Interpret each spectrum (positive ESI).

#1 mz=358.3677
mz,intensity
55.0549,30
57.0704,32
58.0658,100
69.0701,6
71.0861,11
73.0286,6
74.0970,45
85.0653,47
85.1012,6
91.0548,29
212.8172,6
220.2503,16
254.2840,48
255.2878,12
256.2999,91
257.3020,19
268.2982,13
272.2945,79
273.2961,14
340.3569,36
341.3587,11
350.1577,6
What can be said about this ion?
The ion is C22H48NO2+. Retention time: 11.4 min.
Annotated peaks: 55.0549: C4H7+; 57.0704: C4H9+; 58.0658: C3H8N+; 69.0701: C5H9+; 71.0861: C5H11+; 73.0286: C3H5O2+; 74.0970: C4H12N+; 85.0653: C5H9O+; 85.1012: C6H13+; 254.2840: C17H36N+; 256.2999: C17H38N+; 272.2945: C17H38NO+ loss of C5H10O; 340.3569: C22H46NO+ loss of H2O

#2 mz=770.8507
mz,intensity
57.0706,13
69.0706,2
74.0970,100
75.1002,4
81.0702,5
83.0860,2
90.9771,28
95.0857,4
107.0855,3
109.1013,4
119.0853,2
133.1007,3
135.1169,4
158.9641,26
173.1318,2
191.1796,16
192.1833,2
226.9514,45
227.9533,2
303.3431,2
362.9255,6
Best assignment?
No confident match or formula. Retention time: 11.4 min.

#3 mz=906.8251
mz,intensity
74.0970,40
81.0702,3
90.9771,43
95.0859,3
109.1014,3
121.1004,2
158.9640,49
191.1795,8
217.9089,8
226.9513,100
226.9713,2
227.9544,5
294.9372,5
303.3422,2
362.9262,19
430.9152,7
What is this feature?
Unknown. Retention time: 11.9 min.

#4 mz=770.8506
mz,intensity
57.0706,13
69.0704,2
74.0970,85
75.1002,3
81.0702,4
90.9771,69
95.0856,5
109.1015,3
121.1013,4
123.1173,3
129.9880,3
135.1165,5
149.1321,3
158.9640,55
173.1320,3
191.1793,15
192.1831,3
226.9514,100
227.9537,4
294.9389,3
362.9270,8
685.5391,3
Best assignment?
Unknown. Retention time: 11.6 min.

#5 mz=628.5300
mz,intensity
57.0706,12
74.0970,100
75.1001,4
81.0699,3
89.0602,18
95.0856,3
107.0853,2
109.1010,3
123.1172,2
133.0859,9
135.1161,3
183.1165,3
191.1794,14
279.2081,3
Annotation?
The ion is C40H70NO4+. Retention time: 11.5 min.
Annotated peaks: 57.0706: C4H9+; 191.1794: C14H23+

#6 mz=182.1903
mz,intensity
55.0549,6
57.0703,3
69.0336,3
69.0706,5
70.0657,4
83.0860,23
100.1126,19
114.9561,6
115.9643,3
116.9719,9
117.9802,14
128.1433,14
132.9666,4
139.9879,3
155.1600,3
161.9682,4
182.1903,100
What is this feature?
The ion is C12H24N+. Likely class: Organonitrogen compounds. Retention time: 11.4 min.
Annotated peaks: 55.0549: C4H7+; 57.0703: C4H9+; 69.0706: C5H9+; 70.0657: C4H8N+; 83.0860: C6H11+ loss of C6H13N; 100.1126: C6H14N+ loss of C6H10; 128.1433: C8H18N+ loss of C4H6; 182.1903: C12H24N+ precursor

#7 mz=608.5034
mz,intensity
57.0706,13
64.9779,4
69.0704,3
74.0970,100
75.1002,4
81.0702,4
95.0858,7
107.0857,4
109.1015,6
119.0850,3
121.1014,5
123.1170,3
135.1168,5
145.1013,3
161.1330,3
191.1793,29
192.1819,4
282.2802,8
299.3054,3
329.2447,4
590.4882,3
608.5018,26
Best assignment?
The ion is C40H66NO3+. Another ion of the same compound would help confirm this. Retention time: 11.5 min.
Annotated peaks: 57.0706: C4H9+; 74.0970: C4H12N+; 95.0858: C7H11+; 107.0857: C8H11+; 109.1015: C8H13+; 191.1793: C14H23+; 282.2802: C18H36NO+; 608.5018: C40H66NO3+ precursor

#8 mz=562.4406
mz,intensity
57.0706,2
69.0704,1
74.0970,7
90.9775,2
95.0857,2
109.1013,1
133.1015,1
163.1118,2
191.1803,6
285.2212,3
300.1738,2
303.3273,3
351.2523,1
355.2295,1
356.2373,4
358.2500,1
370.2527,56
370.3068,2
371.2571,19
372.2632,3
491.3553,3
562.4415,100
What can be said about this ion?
No confident match or formula. Retention time: 11.8 min.

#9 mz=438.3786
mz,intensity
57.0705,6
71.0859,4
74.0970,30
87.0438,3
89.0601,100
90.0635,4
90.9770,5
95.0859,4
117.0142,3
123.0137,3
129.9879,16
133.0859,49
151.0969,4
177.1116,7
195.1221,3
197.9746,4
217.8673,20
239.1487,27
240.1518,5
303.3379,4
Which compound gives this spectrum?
The ion is C23H52NO6+. Likely class: Organooxygen compounds. Retention time: 11.7 min.
Annotated peaks: 57.0705: C4H9+; 71.0859: C5H11+; 239.1487: C10H23O6+

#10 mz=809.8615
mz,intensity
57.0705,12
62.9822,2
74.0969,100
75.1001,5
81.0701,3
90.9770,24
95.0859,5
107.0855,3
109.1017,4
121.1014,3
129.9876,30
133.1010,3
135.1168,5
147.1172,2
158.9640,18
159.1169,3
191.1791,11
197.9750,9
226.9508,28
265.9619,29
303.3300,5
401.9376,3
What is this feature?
Unknown. Retention time: 11.9 min.

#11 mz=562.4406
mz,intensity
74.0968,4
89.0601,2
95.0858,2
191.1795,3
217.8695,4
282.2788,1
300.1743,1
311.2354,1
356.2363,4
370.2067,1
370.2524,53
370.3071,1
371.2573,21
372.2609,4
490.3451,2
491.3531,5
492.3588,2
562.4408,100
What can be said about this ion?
Unknown. Retention time: 11.9 min.

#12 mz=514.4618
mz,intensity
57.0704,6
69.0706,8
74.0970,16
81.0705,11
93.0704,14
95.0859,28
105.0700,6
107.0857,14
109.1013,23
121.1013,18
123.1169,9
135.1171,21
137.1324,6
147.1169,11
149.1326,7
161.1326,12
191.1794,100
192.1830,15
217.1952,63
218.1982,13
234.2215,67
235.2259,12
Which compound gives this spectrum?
Tentative composition C34H60NO2+. Retention time: 11.4 min.
Annotated peaks: 57.0704: C4H9+; 69.0706: C5H9+; 74.0970: C4H12N+; 81.0705: C6H9+; 93.0704: C7H9+; 95.0859: C7H11+; 105.0700: C8H9+; 107.0857: C8H11+; 109.1013: C8H13+; 123.1169: C9H15+; 137.1324: C10H17+; 147.1169: C11H15+; 149.1326: C11H17+; 161.1326: C12H17+; 191.1794: C14H23+; 217.1952: C16H25+; 234.2215: C16H28N+

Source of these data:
Source given for the study: environmental samples
MS platform: Q Exactive HF
Preparation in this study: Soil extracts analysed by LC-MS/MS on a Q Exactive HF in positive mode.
Material: forest soil
Setting: forest
Method: positive mode LC-MS/MS, Q Exactive HF
Data set: Tuebingen Forest Soil Meta-Metabolome
